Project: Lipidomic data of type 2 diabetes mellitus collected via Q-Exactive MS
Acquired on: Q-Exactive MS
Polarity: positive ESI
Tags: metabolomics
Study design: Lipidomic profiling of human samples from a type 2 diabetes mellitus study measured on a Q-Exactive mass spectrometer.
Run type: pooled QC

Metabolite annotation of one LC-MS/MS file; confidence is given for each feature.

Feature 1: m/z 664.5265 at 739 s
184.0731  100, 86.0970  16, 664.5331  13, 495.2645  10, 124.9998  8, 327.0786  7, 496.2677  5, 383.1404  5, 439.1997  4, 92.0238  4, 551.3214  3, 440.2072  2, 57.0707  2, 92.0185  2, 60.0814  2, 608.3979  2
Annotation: Assigned ions: 184.0731 C5H15NO4P+, 124.9998 C2H6O4P+, 86.0970 C5H12N+. Level 3: PC O-28:0 | C36H74NO7P | [M+H]+. Sum composition; the individual chains are not resolved.

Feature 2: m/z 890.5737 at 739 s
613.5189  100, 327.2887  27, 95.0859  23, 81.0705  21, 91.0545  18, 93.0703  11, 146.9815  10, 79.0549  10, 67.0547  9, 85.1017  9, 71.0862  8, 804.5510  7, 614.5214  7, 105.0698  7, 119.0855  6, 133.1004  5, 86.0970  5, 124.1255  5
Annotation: Lipid PI 37:4 (C46H81O13P, [M+NH4]+); chains and positions are not fixed.

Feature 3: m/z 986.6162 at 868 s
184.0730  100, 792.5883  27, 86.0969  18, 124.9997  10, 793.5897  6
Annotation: Unknown.

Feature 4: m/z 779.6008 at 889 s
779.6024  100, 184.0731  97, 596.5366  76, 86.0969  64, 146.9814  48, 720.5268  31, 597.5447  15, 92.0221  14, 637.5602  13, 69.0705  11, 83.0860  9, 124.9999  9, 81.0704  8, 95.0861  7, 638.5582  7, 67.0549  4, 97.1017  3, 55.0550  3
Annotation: Ion formula C43H85N2NaO6P+; adduct and structure open. Likely class: Sphingolipids.

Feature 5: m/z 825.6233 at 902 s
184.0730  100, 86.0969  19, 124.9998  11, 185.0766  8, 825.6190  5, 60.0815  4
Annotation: Not annotated.

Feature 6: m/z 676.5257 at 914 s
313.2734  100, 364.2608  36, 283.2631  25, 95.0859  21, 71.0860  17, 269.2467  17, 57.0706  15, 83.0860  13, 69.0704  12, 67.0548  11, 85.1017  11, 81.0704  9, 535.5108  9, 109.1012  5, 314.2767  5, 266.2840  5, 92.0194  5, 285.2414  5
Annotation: Likely formula C37H74NO7P ([M+H]+, ion C37H75NO7P+). Likely class: Glycerophospholipids.

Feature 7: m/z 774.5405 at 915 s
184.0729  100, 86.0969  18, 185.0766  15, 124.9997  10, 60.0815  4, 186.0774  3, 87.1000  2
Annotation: Ion formula C43H78NNaO7P+; adduct and structure open. Likely class: Glycerophospholipids. This ion alone may not settle the call.

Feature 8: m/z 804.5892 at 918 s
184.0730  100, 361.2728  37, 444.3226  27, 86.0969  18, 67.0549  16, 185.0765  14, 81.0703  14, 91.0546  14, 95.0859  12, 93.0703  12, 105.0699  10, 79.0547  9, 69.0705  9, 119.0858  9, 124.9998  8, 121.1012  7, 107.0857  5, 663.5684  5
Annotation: Level 4: C47H83NO7P+.

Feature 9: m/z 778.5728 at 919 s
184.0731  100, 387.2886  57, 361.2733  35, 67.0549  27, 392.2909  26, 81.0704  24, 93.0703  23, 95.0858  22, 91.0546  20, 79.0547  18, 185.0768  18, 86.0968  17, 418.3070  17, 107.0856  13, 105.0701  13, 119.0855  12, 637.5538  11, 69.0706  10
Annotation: Assigned ions: 361.2733 C23H37O3+, 184.0731 C5H15NO4P+. Ion formula C45H81NO7P+; adduct and structure open. Likely class: Glycerophospholipids.

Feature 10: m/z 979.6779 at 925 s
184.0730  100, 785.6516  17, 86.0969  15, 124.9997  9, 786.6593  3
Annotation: No confident match or formula.

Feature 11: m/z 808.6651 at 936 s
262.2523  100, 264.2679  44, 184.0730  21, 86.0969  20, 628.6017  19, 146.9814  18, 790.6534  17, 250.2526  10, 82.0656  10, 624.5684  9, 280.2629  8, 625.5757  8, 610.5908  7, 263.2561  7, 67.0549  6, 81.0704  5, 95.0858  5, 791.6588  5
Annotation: hexosylceramide; HexCer 42:3;O2; C48H89NO8; [M+H]+. Sum composition; the individual chains are not resolved.

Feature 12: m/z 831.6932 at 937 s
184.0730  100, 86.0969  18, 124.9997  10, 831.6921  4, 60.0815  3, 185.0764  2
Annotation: Ion formula C47H96N2O7P+; adduct and structure open. This ion alone may not settle the call.

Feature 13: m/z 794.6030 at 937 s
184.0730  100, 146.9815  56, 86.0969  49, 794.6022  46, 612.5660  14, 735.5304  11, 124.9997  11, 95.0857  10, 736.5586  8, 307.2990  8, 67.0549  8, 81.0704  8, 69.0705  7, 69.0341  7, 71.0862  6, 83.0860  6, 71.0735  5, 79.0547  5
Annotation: Ion formula C44H86NNaO7P+; adduct and structure open. Likely class: Glycerophospholipids. This ion alone may not settle the call.

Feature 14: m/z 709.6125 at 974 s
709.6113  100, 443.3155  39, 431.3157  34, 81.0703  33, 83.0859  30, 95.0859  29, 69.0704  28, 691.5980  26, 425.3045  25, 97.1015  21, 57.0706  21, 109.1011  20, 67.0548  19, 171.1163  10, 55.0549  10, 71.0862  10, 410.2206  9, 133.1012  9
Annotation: Fragments: 443.3155 C28H43O4+, 431.3157 C27H43O4+. Formula only (level 4): ion C47H81O4+; adduct uncertain.

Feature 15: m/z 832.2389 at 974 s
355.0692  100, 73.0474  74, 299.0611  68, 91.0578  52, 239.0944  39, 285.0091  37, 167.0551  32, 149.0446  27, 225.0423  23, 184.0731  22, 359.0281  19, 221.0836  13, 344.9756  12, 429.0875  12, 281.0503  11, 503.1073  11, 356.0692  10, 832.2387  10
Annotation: Unknown.

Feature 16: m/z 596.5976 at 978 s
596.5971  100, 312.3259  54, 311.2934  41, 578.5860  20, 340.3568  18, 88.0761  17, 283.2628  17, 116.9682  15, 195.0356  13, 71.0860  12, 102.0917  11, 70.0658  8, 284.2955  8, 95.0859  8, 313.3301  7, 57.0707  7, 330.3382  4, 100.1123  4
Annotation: Ion formula C38H78NO3+; adduct and structure open. Likely class: Fatty Acyls.

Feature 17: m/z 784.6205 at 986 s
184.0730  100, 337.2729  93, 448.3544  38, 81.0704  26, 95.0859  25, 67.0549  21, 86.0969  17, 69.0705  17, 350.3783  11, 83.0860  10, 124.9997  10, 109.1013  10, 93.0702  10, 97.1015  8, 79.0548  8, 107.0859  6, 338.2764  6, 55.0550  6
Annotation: Fragment formulas: 184.0730 C5H15NO4P+, 95.0859 C7H11+, 81.0704 C6H9+. Ion formula C45H87NO7P+; adduct and structure open. Likely class: Glycerophospholipids.

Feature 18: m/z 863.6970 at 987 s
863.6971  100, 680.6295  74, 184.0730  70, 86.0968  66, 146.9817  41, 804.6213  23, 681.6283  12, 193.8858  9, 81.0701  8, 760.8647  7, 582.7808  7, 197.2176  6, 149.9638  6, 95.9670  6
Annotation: Ion formula C49H97N2NaO6P+; adduct and structure open. Likely class: Sphingolipids. This ion alone may not settle the call.

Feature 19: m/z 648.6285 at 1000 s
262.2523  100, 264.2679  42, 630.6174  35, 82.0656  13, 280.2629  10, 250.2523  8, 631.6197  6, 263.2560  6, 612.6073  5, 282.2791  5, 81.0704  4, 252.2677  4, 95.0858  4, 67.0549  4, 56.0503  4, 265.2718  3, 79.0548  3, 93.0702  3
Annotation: ceramide; Cer 42:2;O2; C42H81NO3; [M+H]+. Only the total of carbons and double bonds is known.

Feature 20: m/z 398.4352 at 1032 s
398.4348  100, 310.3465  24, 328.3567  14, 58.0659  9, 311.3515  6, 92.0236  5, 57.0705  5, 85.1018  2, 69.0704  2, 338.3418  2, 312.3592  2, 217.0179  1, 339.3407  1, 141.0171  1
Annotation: Peaks explained: 310.3465 C21H44N+, 58.0659 C3H8N+. Ion formula C26H56NO+; adduct and structure open.
